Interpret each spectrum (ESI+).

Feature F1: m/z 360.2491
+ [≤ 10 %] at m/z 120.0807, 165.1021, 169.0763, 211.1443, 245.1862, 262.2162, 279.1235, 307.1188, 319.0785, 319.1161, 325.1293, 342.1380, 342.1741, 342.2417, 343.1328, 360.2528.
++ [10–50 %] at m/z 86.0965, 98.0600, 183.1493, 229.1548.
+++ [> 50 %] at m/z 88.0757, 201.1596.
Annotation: Ion C17H34N3O5+, likely [M+H]+ of C17H33N3O5; structure open. Eluted at 4.1 min.
Peak formulas, by exact mass: 86.0965 = C5H12N+ | 88.0757 = C4H10NO+ | 98.0600 = C5H8NO+ | 183.1493 = C10H19N2O+ | 201.1596 = C10H21N2O2+ | 211.1443 = C11H19N2O2+ | 229.1548 = C11H21N2O3+ | 245.1862 = C12H25N2O3+ | 360.2528 = C17H34N3O5+ precursor

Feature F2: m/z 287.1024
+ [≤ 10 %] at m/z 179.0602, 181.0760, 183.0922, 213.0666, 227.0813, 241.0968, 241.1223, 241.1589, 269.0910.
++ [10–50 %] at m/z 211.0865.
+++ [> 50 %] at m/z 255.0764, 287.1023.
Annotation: Ion C15H15N2O4+, likely [M+H]+ of C15H14N2O4; structure open. Eluted at 6.3 min.
Peak formulas, by exact mass: 179.0602 = C12H7N2+ | 181.0760 = C12H9N2+ | 211.0865 = C13H11N2O+ (C2H4O3 lost) | 255.0764 = C14H11N2O3+ (CH4O lost) | 287.1023 = C15H15N2O4+ precursor
Chance of each structure for C15H14N2O4 [M+H]+: COC(OC)c1nc(C(=O)O)cc2c1[nH]c1ccccc12 (in silico): 0.19 | something else: 0.81

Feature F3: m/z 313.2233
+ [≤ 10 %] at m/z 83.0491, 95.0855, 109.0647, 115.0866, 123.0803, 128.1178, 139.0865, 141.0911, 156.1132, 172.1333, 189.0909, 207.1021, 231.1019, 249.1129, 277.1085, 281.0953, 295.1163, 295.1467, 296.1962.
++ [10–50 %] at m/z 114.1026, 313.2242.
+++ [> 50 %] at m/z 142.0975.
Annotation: Ion formula probably C15H29N4O3+. Eluted at 4.4 min.
Peak formulas, by exact mass: 114.1026 = C5H12N3+ | 128.1178 = C6H14N3+ | 142.0975 = C6H12N3O+ | 156.1132 = C7H14N3O+ | 172.1333 = C9H18NO2+ | 313.2242 = C15H29N4O3+ precursor

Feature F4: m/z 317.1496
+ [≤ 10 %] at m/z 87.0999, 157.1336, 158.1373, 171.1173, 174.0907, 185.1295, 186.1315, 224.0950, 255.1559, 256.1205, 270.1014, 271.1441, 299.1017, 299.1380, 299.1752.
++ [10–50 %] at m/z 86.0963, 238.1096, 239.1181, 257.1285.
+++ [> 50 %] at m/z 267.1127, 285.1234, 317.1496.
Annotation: Ion C17H21N2O4+, likely [M+H]+ of C17H20N2O4; structure open. Eluted at 4.2 min.
Peak formulas, by exact mass: 86.0963 = C5H12N+ | 238.1096 = C15H14N2O+• | 239.1181 = C15H15N2O+ (C2H6O3 lost) | 257.1285 = C15H17N2O2+ (C2H4O2 lost) | 267.1127 = C16H15N2O2+ (CH6O2 lost) | 271.1441 = C16H19N2O2+ (CH2O2 lost) | 285.1234 = C16H17N2O3+ (CH4O lost) | 299.1380 = C17H19N2O3+ (H2O lost) | 317.1496 = C17H21N2O4+ precursor

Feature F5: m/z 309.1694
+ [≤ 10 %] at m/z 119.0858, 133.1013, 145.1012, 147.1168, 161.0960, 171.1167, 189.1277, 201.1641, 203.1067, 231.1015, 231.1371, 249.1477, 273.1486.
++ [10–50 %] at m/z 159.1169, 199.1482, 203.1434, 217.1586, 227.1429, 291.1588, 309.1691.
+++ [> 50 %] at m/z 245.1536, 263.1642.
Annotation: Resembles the [M+H]+ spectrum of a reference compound (CC1C(=O)OC2C1CCC1(C)C(=O)C(=O)C(O)C(C)C21, m/z 281.1384); the precursor differs by +C2H4. (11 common, 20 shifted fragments) Formula C17H24O5, [M+H]+. The scaffold is a hypothesis. Eluted at 7.6 min.
Peak formulas, by exact mass: 119.0858 = C9H11+ | 133.1013 = C10H13+ | 145.1012 = C11H13+ | 147.1168 = C11H15+ | 159.1169 = C12H15+ | 161.0960 = C11H13O+ | 171.1167 = C13H15+ | 189.1277 = C13H17O+ | 199.1482 = C15H19+ | 203.1067 = C13H15O2+ | 203.1434 = C14H19O+ | 217.1586 = C15H21O+ (C2H4O4 lost) | 227.1429 = C16H19O+ (CH6O4 lost) | 245.1536 = C16H21O2+ (CH2O2 + H2O lost) | 263.1642 = C16H23O3+ (CH2O2 lost) | 273.1486 = C17H21O3+ (2 H2O lost) | 291.1588 = C17H23O4+ (H2O lost) | 309.1691 = C17H25O5+ precursor

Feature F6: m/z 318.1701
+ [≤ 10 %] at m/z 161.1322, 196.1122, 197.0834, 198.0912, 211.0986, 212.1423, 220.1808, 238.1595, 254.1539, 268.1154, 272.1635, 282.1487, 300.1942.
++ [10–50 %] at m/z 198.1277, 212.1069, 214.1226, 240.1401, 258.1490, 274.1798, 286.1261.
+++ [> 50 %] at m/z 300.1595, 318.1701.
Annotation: Ion formula C18H24NO4+; adduct and structure open. Eluted at 4.1 min.
Peak formulas, by exact mass: 161.1322 = C12H17+ | 196.1122 = C14H14N+ | 198.0912 = C13H12NO+ | 198.1277 = C14H16N+ | 212.1069 = C14H14NO+ | 214.1226 = C14H16NO+ | 238.1595 = C17H20N+ (CH4O4 lost) | 254.1539 = C17H20NO+ (CH2O2 + H2O lost) | 258.1490 = C16H20NO2+ (C2H4O2 lost) | 272.1635 = C17H22NO2+ (CH2O2 lost) | 274.1798 = C17H24NO2+ (CO2 lost) | 282.1487 = C18H20NO2+ (2 H2O lost) | 300.1595 = C18H22NO3+ (H2O lost) | 318.1701 = C18H24NO4+ precursor

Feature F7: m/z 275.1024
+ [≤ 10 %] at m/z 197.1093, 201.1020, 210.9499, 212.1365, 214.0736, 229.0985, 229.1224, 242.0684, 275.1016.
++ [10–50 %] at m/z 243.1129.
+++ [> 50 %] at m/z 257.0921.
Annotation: Ion formula C14H15N2O4+; adduct and structure open. May be an in-source fragment. Eluted at 4.5 min.
Peak formulas, by exact mass: 257.0921 = C14H13N2O3+ (H2O lost) | 275.1016 = C14H15N2O4+ precursor

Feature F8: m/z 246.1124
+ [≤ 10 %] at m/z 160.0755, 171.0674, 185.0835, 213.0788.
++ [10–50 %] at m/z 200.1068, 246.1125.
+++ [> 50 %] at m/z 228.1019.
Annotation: Ion formula C14H16NO3+; adduct and structure open. Eluted at 3.8 min.
Peak formulas, by exact mass: 160.0755 = C10H10NO+ (C4H6O2 lost) | 200.1068 = C13H14NO+ (CH2O2 lost) | 228.1019 = C14H14NO2+ (H2O lost) | 246.1125 = C14H16NO3+ precursor

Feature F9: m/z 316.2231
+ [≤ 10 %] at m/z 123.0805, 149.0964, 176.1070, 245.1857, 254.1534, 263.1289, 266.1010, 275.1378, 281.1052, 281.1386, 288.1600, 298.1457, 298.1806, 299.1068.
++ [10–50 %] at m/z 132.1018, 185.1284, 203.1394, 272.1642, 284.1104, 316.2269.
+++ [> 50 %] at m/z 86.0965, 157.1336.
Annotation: Ion C15H30N3O4+, likely [M+H]+ of C15H29N3O4; structure open. Eluted at 4.3 min.
Peak formulas, by exact mass: 86.0965 = C5H12N+ | 132.1018 = C6H14NO2+ | 157.1336 = C8H17N2O+ | 185.1284 = C9H17N2O2+ | 203.1394 = C9H19N2O3+ | 316.2269 = C15H30N3O4+ precursor
Chance of each structure for C15H29N3O4 [M+H]+: Leu-Ala-Leu, CC(C)CC(N)C(=O)NC(C)C(=O)NC(CC(C)C)C(=O)O: 0.13 | something else: 0.87

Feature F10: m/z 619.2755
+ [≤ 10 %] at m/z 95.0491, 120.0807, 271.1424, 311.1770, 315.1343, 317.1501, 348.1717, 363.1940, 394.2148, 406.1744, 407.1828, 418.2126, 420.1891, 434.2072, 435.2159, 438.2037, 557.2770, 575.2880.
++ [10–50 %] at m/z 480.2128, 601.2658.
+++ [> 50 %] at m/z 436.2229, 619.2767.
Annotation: Ion C33H39N4O8+, likely [M+H]+ of C33H38N4O8; structure open. Likely class: Tetrapyrroles and derivatives. Eluted at 6.3 min.
Peak formulas, by exact mass: 315.1343 = C17H19N2O4+ | 317.1501 = C17H21N2O4+ | 406.1744 = C20H26N2O7+• | 418.2126 = C25H28N3O3+ | 434.2072 = C25H28N3O4+ | 436.2229 = C25H30N3O4+ | 480.2128 = C26H30N3O6+ | 557.2770 = C32H37N4O5+ (CH2O3 lost) | 601.2658 = C33H37N4O7+ (H2O lost) | 619.2767 = C33H39N4O8+ precursor

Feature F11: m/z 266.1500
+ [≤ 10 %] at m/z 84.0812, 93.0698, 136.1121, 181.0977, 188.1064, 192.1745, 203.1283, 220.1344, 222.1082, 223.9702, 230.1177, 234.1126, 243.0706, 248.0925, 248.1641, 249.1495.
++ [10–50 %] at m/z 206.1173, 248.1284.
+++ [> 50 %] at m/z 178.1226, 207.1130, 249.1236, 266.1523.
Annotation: Ion formula probably C13H20N3O3+. Eluted at 4.5 min.
Peak formulas, by exact mass: 136.1121 = C9H14N+ | 178.1226 = C11H16NO+ (C2H4N2O2 lost) | 206.1173 = C12H16NO2+ (CH4N2O lost) | 207.1130 = C11H15N2O2+ (C2H5NO lost) | 249.1236 = C13H17N2O3+ (NH3 lost) | 266.1523 = C13H20N3O3+ precursor

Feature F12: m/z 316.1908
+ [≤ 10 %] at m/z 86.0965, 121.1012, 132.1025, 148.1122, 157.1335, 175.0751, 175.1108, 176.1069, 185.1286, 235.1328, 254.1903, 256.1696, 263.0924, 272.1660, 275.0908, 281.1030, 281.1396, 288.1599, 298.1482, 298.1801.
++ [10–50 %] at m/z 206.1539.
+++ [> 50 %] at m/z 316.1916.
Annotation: Ion formula probably C19H26NO3+. Eluted at 4.2 min.
Peak formulas, by exact mass: 86.0965 = C5H12N+ | 132.1025 = C6H14NO2+ | 148.1122 = C10H14N+ | 176.1069 = C11H14NO+ | 206.1539 = C13H20NO+ | 235.1328 = C14H19O3+ (C5H7N lost) | 254.1903 = C18H24N+ (CH2O3 lost) | 288.1599 = C17H22NO3+ (C2H4 lost) | 298.1801 = C19H24NO2+ (H2O lost) | 316.1916 = C19H26NO3+ precursor

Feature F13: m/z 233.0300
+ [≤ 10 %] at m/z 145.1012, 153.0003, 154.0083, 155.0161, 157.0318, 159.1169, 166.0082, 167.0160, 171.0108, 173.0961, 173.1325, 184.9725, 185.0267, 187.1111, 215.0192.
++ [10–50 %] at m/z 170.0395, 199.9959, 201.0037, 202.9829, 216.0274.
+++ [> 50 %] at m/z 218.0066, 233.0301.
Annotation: Ion C9H13O3S2+, likely [M+H]+ of C9H12O3S2; structure open. Eluted at 5.7 min.
Peak formulas, by exact mass: 155.0161 = C7H7O2S+ (C2H6OS lost) | 167.0160 = C8H7O2S+ (CH6OS lost) | 170.0395 = C8H10O2S+• | 171.0108 = C7H7O3S+ (C2H6S lost) | 184.9725 = C7H5O2S2+ (C2H8O lost) | 185.0267 = C8H9O3S+ (CH4S lost) | 199.9959 = C8H8O2S2+• | 201.0037 = C8H9O2S2+ (CH4O lost) | 202.9829 = C7H7O3S2+ (C2H6 lost) | 216.0274 = C9H12O2S2+• | 218.0066 = C8H10O3S2+• | 233.0301 = C9H13O3S2+ precursor

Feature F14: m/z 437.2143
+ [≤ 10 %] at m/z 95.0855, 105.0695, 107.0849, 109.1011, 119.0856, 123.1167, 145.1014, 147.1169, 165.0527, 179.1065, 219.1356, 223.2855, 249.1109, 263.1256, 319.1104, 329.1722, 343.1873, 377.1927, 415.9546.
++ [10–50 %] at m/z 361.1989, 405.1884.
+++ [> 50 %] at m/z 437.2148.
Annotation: Ion C21H34NaO8+, likely [M+Na]+ of C21H34O8; structure open. Eluted at 9.4 min.
Peak formulas, by exact mass: 95.0855 = C7H11+ | 119.0856 = C9H11+ | 219.1356 = C12H20NaO2+ | 263.1256 = C13H20NaO4+ | 329.1722 = C18H26NaO4+ | 361.1989 = C19H30NaO5+ (C2H4O3 lost) | 377.1927 = C19H30NaO6+ (C2H4O2 lost) | 405.1884 = C20H30NaO7+ (CH4O lost) | 437.2148 = C21H34NaO8+ precursor

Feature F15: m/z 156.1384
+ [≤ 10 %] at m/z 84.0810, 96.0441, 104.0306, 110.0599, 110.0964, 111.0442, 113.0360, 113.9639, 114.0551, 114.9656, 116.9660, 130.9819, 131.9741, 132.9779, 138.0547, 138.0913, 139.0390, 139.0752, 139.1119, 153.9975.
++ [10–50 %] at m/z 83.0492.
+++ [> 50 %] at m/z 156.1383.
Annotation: Ion formula C9H18NO+; adduct and structure open. Eluted at 1.0 min.
Peak formulas, by exact mass: 83.0492 = C5H7O+ (C4H11N lost) | 139.1119 = C9H15O+ (NH3 lost) | 156.1383 = C9H18NO+ precursor

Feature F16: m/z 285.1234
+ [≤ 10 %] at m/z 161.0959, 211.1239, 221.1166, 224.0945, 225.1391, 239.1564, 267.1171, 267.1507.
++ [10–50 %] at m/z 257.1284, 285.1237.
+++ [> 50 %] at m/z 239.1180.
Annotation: Ion formula C16H17N2O3+; adduct and structure open. Eluted at 4.2 min.
Peak formulas, by exact mass: 239.1180 = C15H15N2O+ (CH2O2 lost) | 257.1284 = C15H17N2O2+ (CO lost) | 285.1237 = C16H17N2O3+ precursor

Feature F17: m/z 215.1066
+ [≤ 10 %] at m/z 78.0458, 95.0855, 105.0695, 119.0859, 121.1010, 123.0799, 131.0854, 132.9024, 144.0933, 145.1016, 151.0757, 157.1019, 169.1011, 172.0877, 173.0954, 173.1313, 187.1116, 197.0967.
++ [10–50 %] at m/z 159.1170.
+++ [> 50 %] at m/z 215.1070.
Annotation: Ion formula C14H15O2+; adduct and structure open. Eluted at 8.7 min.
Peak formulas, by exact mass: 78.0458 = C6H6+• | 95.0855 = C7H11+ | 105.0695 = C8H9+ | 119.0859 = C9H11+ (C5H4O2 lost) | 123.0799 = C8H11O+ (C6H4O lost) | 131.0854 = C10H11+ (C4H4O2 lost) | 144.0933 = C11H12+• | 145.1016 = C11H13+ (C3H2O2 lost) | 151.0757 = C9H11O2+ (C5H4 lost) | 157.1019 = C12H13+ (C2H2O2 lost) | 159.1170 = C12H15+ (C2O2 lost) | 169.1011 = C13H13+ (CH2O2 lost) | 172.0877 = C12H12O+• | 173.0954 = C12H13O+ (C2H2O lost) | 187.1116 = C13H15O+ (CO lost) | 197.0967 = C14H13O+ (H2O lost) | 215.1070 = C14H15O2+ precursor

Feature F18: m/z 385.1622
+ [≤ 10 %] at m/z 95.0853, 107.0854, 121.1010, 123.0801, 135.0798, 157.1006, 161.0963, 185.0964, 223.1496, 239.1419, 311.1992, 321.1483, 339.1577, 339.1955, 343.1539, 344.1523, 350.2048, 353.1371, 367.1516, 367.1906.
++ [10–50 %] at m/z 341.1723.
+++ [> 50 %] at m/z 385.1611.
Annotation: Ion formula C20H26NaO6+; adduct and structure open. Eluted at 7.7 min.
Peak formulas, by exact mass: 95.0853 = C7H11+ | 107.0854 = C8H11+ | 121.1010 = C9H13+ | 123.0801 = C8H11O+ | 135.0798 = C9H11O+ | 157.1006 = C12H13+ | 161.0963 = C11H13O+ | 185.0964 = C13H13O+ | 339.1577 = C19H24NaO4+ (CH2O2 lost) | 341.1723 = C19H26NaO4+ (CO2 lost) | 343.1539 = C20H23O5+ (H3NaO lost) | 353.1371 = C19H22NaO5+ (CH4O lost) | 367.1516 = C20H24NaO5+ (H2O lost) | 385.1611 = C20H26NaO6+ precursor

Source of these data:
Source given for the study: environmental samples
Acquired on: Q Exactive
Study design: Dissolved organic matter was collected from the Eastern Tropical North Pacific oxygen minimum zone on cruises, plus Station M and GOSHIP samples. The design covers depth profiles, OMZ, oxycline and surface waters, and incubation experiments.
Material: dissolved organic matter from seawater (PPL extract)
Extract: solid phase extraction (PPL), methanol
Setting: oxycline
Method: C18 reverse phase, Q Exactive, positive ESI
Dataset: Lab ETNP 2017 and 2018
